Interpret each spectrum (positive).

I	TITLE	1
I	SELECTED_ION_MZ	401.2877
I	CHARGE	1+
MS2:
(70.065, 84%) [C4H8N+]
(72.081, 22%) [C4H10N+]
(86.097, 59%) [C5H12N+]
(112.087, 24%) [C5H10N3+]
(116.071, 24%) [C5H10NO2+]
(157.108, 16%) [C6H13N4O+]
(169.134, 19%) [C9H17N2O+]
(187.108, 16%) [C8H15N2O3+]
(211.156, 41%) [C10H19N4O+ loss of C8H18N2O3]
(401.287, 100%) [C18H37N6O4+ precursor]
END
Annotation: Likely formula C18H36N6O4 ([M+H]+, ion C18H37N6O4+). Class: Polypeptides. Estimated probability 0.96. Eluted at 132 s.

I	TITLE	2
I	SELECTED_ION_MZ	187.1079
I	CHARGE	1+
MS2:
(70.065, 20%) [C4H8N+ loss of C4H7NO3]
(72.081, 100%) [C4H10N+ loss of C4H5NO3]
(82.065, 13%) [C5H8N+ loss of C3H7NO3]
(96.081, 10%) [C6H10N+ loss of C2H5NO3]
(98.024, 10%) [C4H4NO2+ loss of C4H11NO]
(124.076, 9%) [C7H10NO+ loss of CH5NO2]
(127.087, 40%) [C6H11N2O+ loss of C2H4O2]
(128.071, 10%) [C6H10NO2+ loss of C2H5NO]
(142.086, 74%) [C7H12NO2+ loss of CH3NO]
(187.108, 16%) [C8H15N2O3+ precursor]
END
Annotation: Composition C8H15N2O3+; not identified further. Class: Carboxylic acids and derivatives. Estimated probability 0.99. Eluted at 133 s.

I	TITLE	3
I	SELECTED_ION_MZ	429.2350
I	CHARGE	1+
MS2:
(70.065, 44%) [C4H8N+]
(72.081, 88%) [C4H10N+]
(86.097, 25%) [C5H12N+]
(116.071, 65%) [C5H10NO2+]
(183.150, 11%) [C10H19N2O+]
(187.108, 100%) [C8H15N2O3+]
(215.103, 88%) [C9H15N2O4+]
(215.137, 20%)
(217.118, 8%) [C9H17N2O4+]
(314.171, 9%) [C14H24N3O5+ loss of C5H9NO2]
END
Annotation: Likely formula C19H32N4O7 ([M+H]+, ion C19H33N4O7+). Estimated probability 0.98. Eluted at 135 s.

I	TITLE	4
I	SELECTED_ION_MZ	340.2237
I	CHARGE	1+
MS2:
(70.065, 100%) [C4H8N+]
(72.081, 9%) [C4H10N+]
(84.081, 18%) [C5H10N+]
(86.097, 38%) [C5H12N+]
(110.071, 14%)
(130.086, 45%) [C6H12NO2+]
(136.076, 11%)
(183.149, 27%) [C10H19N2O+ loss of C7H11NO3]
(211.144, 30%) [C11H19N2O2+ loss of C6H11NO2]
(227.139, 79%) [C11H19N2O3+ loss of C6H11NO]
END
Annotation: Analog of diprotin A (CCC(C)C(N)C(=O)N1CCCC1C(=O)NC(C(=O)O)C(C)CC); mass difference -2.0157, -H2. So [M+H]+ of C17H29N3O4. The link is tentative. Eluted at 135 s.

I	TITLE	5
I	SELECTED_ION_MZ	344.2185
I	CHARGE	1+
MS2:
(70.065, 100%) [C4H8N+]
(86.097, 23%) [C5H12N+]
(116.071, 6%) [C5H10NO2+]
(134.081, 13%) [C5H12NO3+]
(183.149, 19%) [C10H19N2O+ loss of C6H11NO4]
(211.144, 13%) [C11H19N2O2+ loss of C5H11NO3]
(213.124, 9%) [C10H17N2O3+ loss of C6H13NO2]
(231.134, 64%) [C10H19N2O4+ loss of C6H11NO]
(257.150, 6%)
(344.218, 9%) [C16H30N3O5+ precursor]
END
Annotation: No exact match. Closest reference: diprotin A, CCC(C)C(N)C(=O)N1CCCC1C(=O)NC(C(=O)O)C(C)CC ([M+H]+ 342.2387), shifted by +1.9793 (+O -CH2). Likely C16H29N3O5, observed as [M+H]+. The scaffold is a hypothesis. Eluted at 136 s.

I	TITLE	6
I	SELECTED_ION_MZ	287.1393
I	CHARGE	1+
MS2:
(55.055, 5%) [C4H7+]
(72.081, 26%) [C4H10N+]
(98.060, 18%) [C5H8NO+ loss of C11H11NO2]
(116.071, 27%) [C5H10NO2+ loss of C11H9NO]
(130.065, 32%) [C9H8N+ loss of C7H11NO3]
(144.081, 100%) [C10H10N+ loss of C6H9NO3]
(160.076, 4%) [C10H10NO+ loss of C6H9NO2]
(170.060, 33%) [C11H8NO+ loss of C5H11NO2]
(259.144, 6%) [C15H19N2O2+ loss of CO]
(287.139, 19%) [C16H19N2O3+ precursor]
END
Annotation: Composition C16H19N2O3+; not identified further. Class: Carboxylic acids and derivatives. Estimated probability 0.99. Eluted at 138 s.

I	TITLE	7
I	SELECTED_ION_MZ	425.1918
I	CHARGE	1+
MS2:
(70.065, 76%) [C4H8N+]
(86.097, 36%) [C5H12N+]
(116.071, 65%) [C5H10NO2+]
(120.081, 35%) [C8H10N+]
(198.091, 32%) [C13H12NO+]
(213.123, 72%) [C10H17N2O3+]
(263.139, 29%) [C14H19N2O3+ loss of C6H10O5]
(264.123, 54%) [C14H18NO4+ loss of C6H11NO4]
(341.150, 100%) [C19H21N2O4+ loss of CH8O4]
(389.171, 86%) [C20H25N2O6+ loss of 2 H2O]
END
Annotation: Likely formula C20H28N2O8 ([M+H]+, ion C20H29N2O8+). Class: Carboxylic acids and derivatives. Estimated probability 0.94. Eluted at 142 s.
Possible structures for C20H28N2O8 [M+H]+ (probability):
- O=C(CNC(Cc1ccccc1)C(=O)N1CCCC1C(=O)O)C(O)C(O)C(O)CO (in silico), p=13%
- O=C(O)C1CCCN1C(=O)C(Cc1ccccc1)NCC1(O)OC(CO)C(O)C1O (in silico), p=4%
- none of these, p=83%

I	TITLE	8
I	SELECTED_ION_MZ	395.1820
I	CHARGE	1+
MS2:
(70.065, 31%) [C4H8N+]
(72.081, 22%) [C4H10N+]
(86.097, 44%) [C5H12N+]
(116.071, 32%) [C5H10NO2+]
(120.081, 31%) [C8H10N+]
(171.080, 20%) [C12H11O+]
(198.091, 62%) [C13H12NO+ loss of C6H15NO6]
(234.113, 83%) [C13H16NO3+ loss of C6H11NO4]
(341.150, 100%) [C19H21N2O4+ loss of 3 H2O]
(359.160, 68%) [C19H23N2O5+ loss of 2 H2O]
END
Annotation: Composition C19H27N2O7+; not identified further. Class: Carboxylic acids and derivatives. Estimated probability 0.97. Eluted at 143 s.

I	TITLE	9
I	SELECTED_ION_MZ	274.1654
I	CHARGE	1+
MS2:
(70.065, 12%) [C4H8N+]
(84.081, 9%) [C5H10N+ loss of C8H14O5]
(86.096, 9%) [C5H12N+ loss of C8H12O5]
(113.047, 5%)
(114.055, 5%) [C5H8NO2+ loss of C8H16O3]
(126.055, 22%) [C6H8NO2+ loss of C7H16O3]
(154.123, 8%) [C9H16NO+ loss of C4H8O4]
(182.118, 28%) [C10H16NO2+ loss of C3H8O3]
(228.160, 100%) [C12H22NO3+ loss of CH2O2]
(274.164, 14%) [C13H24NO5+ precursor]
END
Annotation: Best ion formula, uncertain: C13H24NO5+. Class: Carboxylic acids and derivatives. Estimated probability 0.80. Eluted at 144 s.

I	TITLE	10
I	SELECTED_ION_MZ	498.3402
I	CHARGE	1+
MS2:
(70.065, 91%) [C4H8N+]
(86.097, 35%) [C5H12N+]
(112.087, 20%) [C5H10N3+]
(116.071, 20%) [C5H10NO2+]
(157.108, 30%) [C6H13N4O+]
(183.149, 29%) [C10H19N2O+]
(225.171, 71%) [C11H21N4O+]
(242.199, 14%)
(253.168, 14%) [C14H23NO3+•]
(498.340, 100%) [C23H44N7O5+ precursor]
END
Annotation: Likely formula C23H43N7O5 ([M+H]+, ion C23H44N7O5+). Class: Polypeptides. Estimated probability 0.98. Eluted at 145 s.

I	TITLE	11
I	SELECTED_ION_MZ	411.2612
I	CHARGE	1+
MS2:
(70.065, 100%) [C4H8N+]
(72.081, 51%) [C4H10N+]
(86.097, 26%) [C5H12N+]
(110.071, 26%) [C5H8N3+]
(116.071, 26%) [C5H10NO2+]
(120.081, 25%) [C8H10N+]
(169.134, 52%) [C9H17N2O+]
(197.129, 69%) [C10H17N2O2+]
(312.192, 16%) [C15H26N3O4+ loss of C5H9NO]
(411.266, 23%)
END
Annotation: Likely formula C20H34N4O5 ([M+H]+, ion C20H35N4O5+). Class: Polypeptides. Estimated probability 0.92. Eluted at 148 s.
Possible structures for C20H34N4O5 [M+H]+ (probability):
- CC(C)C(N)C(=O)N1CCCC1C(=O)NC(C(=O)N1CCCC1C(=O)O)C(C)C (in silico), p=21%
- Pro-Val-Val-Pro, CC(C)C(NC(=O)C1CCCN1)C(=O)NC(C(=O)N1CCCC1C(=O)O)C(C)C, p=4%
- none of these, p=75%

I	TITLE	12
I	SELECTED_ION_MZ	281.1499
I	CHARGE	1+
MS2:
(70.065, 7%) [C4H8N+]
(72.081, 7%) [C4H10N+]
(74.060, 42%) [C3H8NO+]
(84.045, 8%) [C4H6NO+ loss of C10H15NO3]
(86.097, 18%) [C5H12N+ loss of C9H9NO4]
(87.100, 7%)
(120.081, 86%) [C8H10N+ loss of C6H11NO4]
(180.102, 100%) [C10H14NO2+ loss of C4H7NO2]
(221.129, 13%) [C12H17N2O2+ loss of C2H4O2]
(281.150, 8%) [C14H21N2O4+ precursor]
END
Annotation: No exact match. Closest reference: H-Thr-Phe-OH, CC(O)C(N)C(=O)NC(Cc1ccccc1)C(=O)O ([M+H]+ 267.1339), shifted by +14.0157 (+CH2). So [M+H]+ of C14H20N2O4. Most simply one more CH2 (methylated form or homolog), position undetermined. The link is tentative. Eluted at 151 s.

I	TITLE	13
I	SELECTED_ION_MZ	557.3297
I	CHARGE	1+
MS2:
(70.065, 44%) [C4H8N+]
(72.081, 28%) [C4H10N+]
(127.087, 51%) [C6H11N2O+]
(155.081, 100%) [C7H11N2O2+]
(169.134, 31%) [C9H17N2O+]
(187.144, 33%) [C9H19N2O2+]
(226.155, 21%) [C11H20N3O2+]
(254.150, 42%) [C12H20N3O3+]
(286.176, 22%) [C13H24N3O4+]
(343.198, 42%) [C15H27N4O5+]
END
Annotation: Likely formula C25H44N6O8 ([M+H]+, ion C25H45N6O8+). Class: Polypeptides. Estimated probability 0.99. Eluted at 152 s.

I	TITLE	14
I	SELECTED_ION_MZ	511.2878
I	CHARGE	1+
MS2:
(70.065, 100%) [C4H8N+]
(116.071, 23%) [C5H10NO2+]
(168.077, 29%) [C7H10N3O2+]
(183.149, 33%) [C10H19N2O+]
(211.144, 12%) [C11H19N2O2+]
(266.114, 46%) [C12H16N3O4+]
(283.140, 16%) [C12H19N4O4+]
(351.203, 17%) [C17H27N4O4+ loss of C6H12N2O3]
(368.229, 13%) [C17H30N5O4+ loss of C6H9NO3]
(378.214, 12%) [C18H28N5O4+ loss of C5H11NO3]
END
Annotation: Likely formula C23H38N6O7 ([M+H]+, ion C23H39N6O7+). Class: Polypeptides. Estimated probability 1.00. Eluted at 152 s.
Possible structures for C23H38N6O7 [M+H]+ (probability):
- CC(C)CC(NC(=O)C1CCCN1C(=O)CNC(=O)C(N)CCC(N)=O)C(=O)N1CCCC1C(=O)O (in silico), p=6%
- CCC(C)C(NC(=O)C1CCCN1C(=O)CNC(=O)C(N)CCC(N)=O)C(=O)N1CCCC1C(=O)O (in silico), p=5%
- none of these, p=89%

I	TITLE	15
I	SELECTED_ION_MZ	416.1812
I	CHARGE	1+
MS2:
(70.065, 55%) [C4H8N+]
(72.081, 16%) [C4H10N+]
(84.081, 21%) [C5H10N+]
(86.097, 77%) [C5H12N+]
(110.071, 33%) [C5H8N3+]
(120.081, 62%) [C8H10N+]
(159.092, 24%) [C10H11N2+]
(200.139, 24%) [C9H18N3O2+]
(207.113, 100%) [C11H15N2O2+]
(273.135, 28%)
END
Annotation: Likely formula C21H25N3O6 ([M+H]+, ion C21H26N3O6+). Estimated probability 0.93. Eluted at 154 s.
Possible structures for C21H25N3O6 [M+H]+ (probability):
- Ser-Phe-Tyr, NC(CO)C(=O)NC(Cc1ccccc1)C(=O)NC(Cc1ccc(O)cc1)C(=O)O, p=50%
- Phe-Ser-Tyr, NC(Cc1ccccc1)C(=O)NC(CO)C(=O)NC(Cc1ccc(O)cc1)C(=O)O, p=8%
- Ala-Tyr-Tyr, CC(N)C(=O)NC(Cc1ccc(O)cc1)C(=O)NC(Cc1ccc(O)cc1)C(=O)O, p=3%
- none of these, p=39%

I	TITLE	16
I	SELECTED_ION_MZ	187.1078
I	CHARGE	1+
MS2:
(70.065, 27%) [C4H8N+ loss of C4H7NO3]
(72.081, 100%) [C4H10N+ loss of C4H5NO3]
(82.065, 14%) [C5H8N+ loss of C3H7NO3]
(96.081, 10%) [C6H10N+ loss of C2H5NO3]
(98.024, 11%) [C4H4NO2+ loss of C4H11NO]
(124.076, 10%) [C7H10NO+ loss of CH5NO2]
(127.087, 41%) [C6H11N2O+ loss of C2H4O2]
(128.071, 10%) [C6H10NO2+ loss of C2H5NO]
(142.086, 69%) [C7H12NO2+ loss of CH3NO]
(187.107, 18%) [C8H15N2O3+ precursor]
END
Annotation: Composition C8H15N2O3+; not identified further. Class: Carboxylic acids and derivatives. Estimated probability 0.99. Eluted at 156 s.

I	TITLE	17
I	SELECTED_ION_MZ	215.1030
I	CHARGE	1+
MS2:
(70.065, 26%) [C4H8N+ loss of C5H7NO4]
(72.081, 100%) [C4H10N+ loss of C5H5NO4]
(86.097, 11%) [C5H12N+ loss of C4H3NO4]
(88.039, 18%) [C3H6NO2+ loss of C6H9NO2]
(127.087, 32%) [C6H11N2O+ loss of C3H4O3]
(142.086, 43%) [C7H12NO2+ loss of C2H3NO2]
(169.097, 12%) [C8H13N2O2+ loss of CH2O2]
(170.081, 6%) [C8H12NO3+ loss of CH3NO]
(187.108, 66%) [C8H15N2O3+ loss of CO]
(187.144, 9%)
END
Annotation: Likely formula C9H14N2O4 ([M+H]+, ion C9H15N2O4+). Estimated probability 0.76. Eluted at 156 s.

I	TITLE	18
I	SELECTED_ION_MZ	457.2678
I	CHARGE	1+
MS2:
(70.065, 100%) [C4H8N+]
(72.081, 36%) [C4H10N+]
(84.081, 15%) [C5H10N+]
(86.097, 43%) [C5H12N+]
(110.071, 18%) [C5H8N3+]
(116.071, 15%) [C5H10NO2+]
(120.081, 32%) [C8H10N+]
(183.149, 49%) [C10H19N2O+]
(211.145, 30%) [C11H19N2O2+]
(213.123, 29%) [C10H17N2O3+]
END
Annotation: Likely formula C21H36N4O7 ([M+H]+, ion C21H37N4O7+). Class: Polypeptides. Estimated probability 0.96. Eluted at 157 s.
Possible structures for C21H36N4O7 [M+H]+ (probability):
- CC(C)CC(NC(=O)C1CCCN1)C(=O)NC(CCC(=O)O)C(=O)NC(C(=O)O)C(C)C (in silico), p=9%
- CCC(C)C(NC(=O)C1CCCN1)C(=O)NC(CCC(=O)O)C(=O)NC(C(=O)O)C(C)C (in silico), p=5%
- none of these, p=86%

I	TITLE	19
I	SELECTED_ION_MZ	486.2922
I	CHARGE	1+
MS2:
(70.065, 100%) [C4H8N+]
(72.081, 20%) [C4H10N+]
(84.081, 20%) [C5H10N+]
(86.096, 22%) [C5H12N+]
(127.087, 82%) [C6H11N2O+]
(136.076, 61%) [C8H10NO+]
(155.081, 83%) [C7H11N2O2+]
(173.129, 39%) [C8H17N2O2+]
(229.155, 73%) [C11H21N2O3+]
(286.176, 76%) [C13H24N3O4+]
END
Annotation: Likely formula C22H39N5O7 ([M+H]+, ion C22H40N5O7+). Class: Polypeptides. Estimated probability 0.99. Eluted at 161 s.

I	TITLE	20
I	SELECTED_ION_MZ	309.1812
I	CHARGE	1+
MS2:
(69.070, 5%)
(70.065, 3%) [C4H8N+]
(84.081, 4%) [C5H10N+]
(86.097, 100%) [C5H12N+]
(136.076, 25%) [C8H10NO+ loss of C8H15NO3]
(137.060, 7%) [C8H9O2+ loss of C8H16N2O2]
(147.044, 3%) [C9H7O2+ loss of C7H18N2O2]
(179.070, 30%) [C10H11O3+ loss of C6H14N2O]
(196.097, 55%) [C10H14NO3+ loss of C6H11NO]
(309.183, 3%) [C16H25N2O4+ precursor]
END
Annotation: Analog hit: Ile-Tyr | CCC(C)C(N)C(=O)NC(Cc1ccc(O)cc1)C(=O)O | [M+H]+ | delta +14.0157 | +CH2. So [M+H]+ of C16H24N2O4. Most simply one more CH2 (methylated form or homolog), position undetermined. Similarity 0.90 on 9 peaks. Eluted at 163 s.

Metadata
Source given for the study: environmental samples
Acquired on: Q Exactive
Method: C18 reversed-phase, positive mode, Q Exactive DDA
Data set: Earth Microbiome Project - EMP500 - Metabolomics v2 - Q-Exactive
